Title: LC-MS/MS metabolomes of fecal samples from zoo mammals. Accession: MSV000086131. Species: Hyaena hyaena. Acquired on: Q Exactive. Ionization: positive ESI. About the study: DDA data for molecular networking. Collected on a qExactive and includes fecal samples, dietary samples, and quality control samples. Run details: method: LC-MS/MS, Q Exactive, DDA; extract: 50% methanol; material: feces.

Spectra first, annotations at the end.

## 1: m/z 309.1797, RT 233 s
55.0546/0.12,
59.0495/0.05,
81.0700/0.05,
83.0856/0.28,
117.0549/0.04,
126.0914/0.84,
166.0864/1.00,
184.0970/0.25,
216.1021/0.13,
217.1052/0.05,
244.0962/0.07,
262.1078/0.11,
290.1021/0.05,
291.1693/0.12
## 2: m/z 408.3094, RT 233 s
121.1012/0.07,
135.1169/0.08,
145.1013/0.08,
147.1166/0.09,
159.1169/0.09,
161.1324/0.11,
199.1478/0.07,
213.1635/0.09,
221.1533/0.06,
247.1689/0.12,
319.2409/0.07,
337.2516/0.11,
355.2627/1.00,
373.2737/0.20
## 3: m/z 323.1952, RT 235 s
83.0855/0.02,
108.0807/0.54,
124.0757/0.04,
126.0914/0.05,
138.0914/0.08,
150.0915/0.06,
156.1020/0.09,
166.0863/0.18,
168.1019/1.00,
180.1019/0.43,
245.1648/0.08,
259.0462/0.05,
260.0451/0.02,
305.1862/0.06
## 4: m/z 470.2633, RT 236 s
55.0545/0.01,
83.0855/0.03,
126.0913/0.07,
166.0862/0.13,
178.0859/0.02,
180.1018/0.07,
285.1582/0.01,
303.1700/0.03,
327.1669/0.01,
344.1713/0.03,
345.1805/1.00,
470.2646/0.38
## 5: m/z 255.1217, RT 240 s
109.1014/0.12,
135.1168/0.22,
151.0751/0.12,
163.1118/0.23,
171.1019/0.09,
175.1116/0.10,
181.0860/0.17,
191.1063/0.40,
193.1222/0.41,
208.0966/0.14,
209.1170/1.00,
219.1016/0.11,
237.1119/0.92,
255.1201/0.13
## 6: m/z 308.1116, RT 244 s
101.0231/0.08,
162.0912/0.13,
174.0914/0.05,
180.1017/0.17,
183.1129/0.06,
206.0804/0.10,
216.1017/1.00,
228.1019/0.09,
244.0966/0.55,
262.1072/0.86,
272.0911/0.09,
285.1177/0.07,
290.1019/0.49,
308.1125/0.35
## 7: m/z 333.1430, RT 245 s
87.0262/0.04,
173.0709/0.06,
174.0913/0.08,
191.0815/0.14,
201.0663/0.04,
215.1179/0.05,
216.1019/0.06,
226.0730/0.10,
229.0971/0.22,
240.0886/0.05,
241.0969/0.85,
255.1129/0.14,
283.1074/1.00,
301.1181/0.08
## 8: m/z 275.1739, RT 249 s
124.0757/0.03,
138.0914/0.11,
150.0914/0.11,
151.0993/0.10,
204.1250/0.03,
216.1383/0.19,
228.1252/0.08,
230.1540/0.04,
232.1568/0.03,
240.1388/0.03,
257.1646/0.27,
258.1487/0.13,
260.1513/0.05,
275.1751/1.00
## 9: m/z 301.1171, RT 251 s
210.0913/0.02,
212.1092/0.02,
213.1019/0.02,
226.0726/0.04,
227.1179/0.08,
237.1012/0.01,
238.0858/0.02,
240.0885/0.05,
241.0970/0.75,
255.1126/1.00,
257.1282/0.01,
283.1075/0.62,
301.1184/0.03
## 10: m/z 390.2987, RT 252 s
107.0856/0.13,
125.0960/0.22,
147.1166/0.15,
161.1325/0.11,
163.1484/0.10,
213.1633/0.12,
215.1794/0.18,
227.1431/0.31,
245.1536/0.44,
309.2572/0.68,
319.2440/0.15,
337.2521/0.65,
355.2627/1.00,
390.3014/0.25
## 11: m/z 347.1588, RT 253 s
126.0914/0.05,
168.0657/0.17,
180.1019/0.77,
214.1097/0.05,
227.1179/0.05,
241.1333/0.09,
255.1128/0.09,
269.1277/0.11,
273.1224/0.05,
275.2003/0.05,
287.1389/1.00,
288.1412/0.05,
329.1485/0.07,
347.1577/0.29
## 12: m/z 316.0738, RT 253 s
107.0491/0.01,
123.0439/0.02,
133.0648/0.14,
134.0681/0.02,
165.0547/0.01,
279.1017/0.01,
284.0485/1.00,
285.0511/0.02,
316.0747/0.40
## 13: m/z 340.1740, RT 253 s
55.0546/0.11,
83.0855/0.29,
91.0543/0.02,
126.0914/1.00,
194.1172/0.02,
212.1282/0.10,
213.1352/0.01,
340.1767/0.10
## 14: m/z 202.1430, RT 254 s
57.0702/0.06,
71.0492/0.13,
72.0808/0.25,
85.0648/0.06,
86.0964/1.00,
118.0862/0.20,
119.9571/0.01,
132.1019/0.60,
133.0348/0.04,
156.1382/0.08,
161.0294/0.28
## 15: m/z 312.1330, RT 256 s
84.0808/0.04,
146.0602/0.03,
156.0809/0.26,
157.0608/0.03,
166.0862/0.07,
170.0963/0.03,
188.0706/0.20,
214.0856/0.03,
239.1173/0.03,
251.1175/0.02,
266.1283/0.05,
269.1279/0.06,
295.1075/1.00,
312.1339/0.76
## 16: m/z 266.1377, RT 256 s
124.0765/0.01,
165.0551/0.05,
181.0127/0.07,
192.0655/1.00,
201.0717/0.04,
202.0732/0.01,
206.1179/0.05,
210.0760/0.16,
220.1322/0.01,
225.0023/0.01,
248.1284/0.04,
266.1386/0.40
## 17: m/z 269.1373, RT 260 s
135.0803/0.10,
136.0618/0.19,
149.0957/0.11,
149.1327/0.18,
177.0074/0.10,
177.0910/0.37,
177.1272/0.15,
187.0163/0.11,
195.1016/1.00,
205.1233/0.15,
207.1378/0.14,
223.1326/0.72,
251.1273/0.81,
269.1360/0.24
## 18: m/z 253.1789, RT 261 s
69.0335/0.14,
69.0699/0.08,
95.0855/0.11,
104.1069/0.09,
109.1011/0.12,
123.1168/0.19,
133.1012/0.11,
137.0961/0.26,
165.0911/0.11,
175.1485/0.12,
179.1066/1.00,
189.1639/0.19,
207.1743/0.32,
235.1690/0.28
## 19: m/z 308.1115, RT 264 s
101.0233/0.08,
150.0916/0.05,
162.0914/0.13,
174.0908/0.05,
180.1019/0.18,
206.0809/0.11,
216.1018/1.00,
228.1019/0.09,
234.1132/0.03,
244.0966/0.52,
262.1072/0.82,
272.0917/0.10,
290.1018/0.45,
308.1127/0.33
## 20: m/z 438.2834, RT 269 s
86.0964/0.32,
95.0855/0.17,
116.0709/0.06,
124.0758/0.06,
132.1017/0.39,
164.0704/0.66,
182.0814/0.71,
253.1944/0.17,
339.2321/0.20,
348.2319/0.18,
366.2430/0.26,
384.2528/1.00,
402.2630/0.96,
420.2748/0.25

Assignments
1 (309.1797): Formula C16H24N2O4 ([M+H]+), rings plus double bonds: 6. No structure assigned.
2 (408.3094): The ion is C24H42NO4+.
3 (323.1952): Ion formula probably C17H27N2O4+.
4 (470.2633): The ion is C26H36N3O5+. May be an in-source fragment.
5 (255.1217): Assigned ions: 237.1119 C13H17O4+, 209.1170 C12H17O3+, 193.1222 C12H17O2+. C13H19O5+; most likely C13H18O5 as [M+H]+. No structure assigned. (p = 0.82)
6 (308.1116): Main product ions: 262.1072 C14H16NO4+, 244.0966 C14H14NO3+, 216.1017 C13H14NO2+. The ion is C15H18NO6+. (p = 0.98)
7 (333.1430): Fragment formulas: 283.1074 C16H15N2O3+, 255.1129 C15H15N2O2+, 241.0969 C14H13N2O2+, 229.0971 C13H13N2O2+. C17H21N2O5+; most likely C17H20N2O5 as [M+H]+. No structure assigned. (p = 0.91)
8 (275.1739): The ion is C16H23N2O2+.
9 (301.1171): Fragment formulas: 283.1075 C16H15N2O3+, 255.1126 C15H15N2O2+, 241.0970 C14H13N2O2+, 227.1179 C14H15N2O+. The ion is C16H17N2O4+. (p = 1.00)
10 (390.2987): The ion is C24H40NO3+.
11 (347.1588): Fragments: 287.1389 C16H19N2O3+, 269.1277 C16H17N2O2+, 180.1019 C10H14NO2+, 168.0657 C8H10NO3+. The ion is C18H23N2O5+. (p = 0.92)
12 (316.0738): C15H14N3O3S+; most likely C15H13N3O3S as [M+H]+. No structure assigned. (p = 0.86).
Chance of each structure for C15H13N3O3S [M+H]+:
  COC(=O)Nc1nc2cc(Sc3ccc(O)cc3)ccc2[nH]1 (0.43)
  not listed (0.57)
13 (340.1740): Precursor ion composition C17H26NO6+; no structure assigned.
14 (202.1430): C10H20NO3+; most likely C10H19NO3 as [M+H]+. No structure assigned. Class: Carboxylic acids and derivatives.
15 (312.1330): C17H18N3O3+; most likely C17H17N3O3 as [M+H]+. No structure assigned. (p = 0.83)
16 (266.1377): Assigned ions: 210.0760 C10H12NO4+, 206.1179 C12H16NO2+, 192.0655 C10H10NO3+, 165.0551 C9H9O3+. The ion is C14H20NO4+. (p = 0.98)
17 (269.1373): The ion is C14H21O5+.
18 (253.1789): C15H25O3+; most likely C15H24O3 as [M+H]+. No structure assigned. (p = 0.94)
19 (308.1115): The ion is C15H18NO6+.
20 (438.2834): The ion is C24H40NO6+.
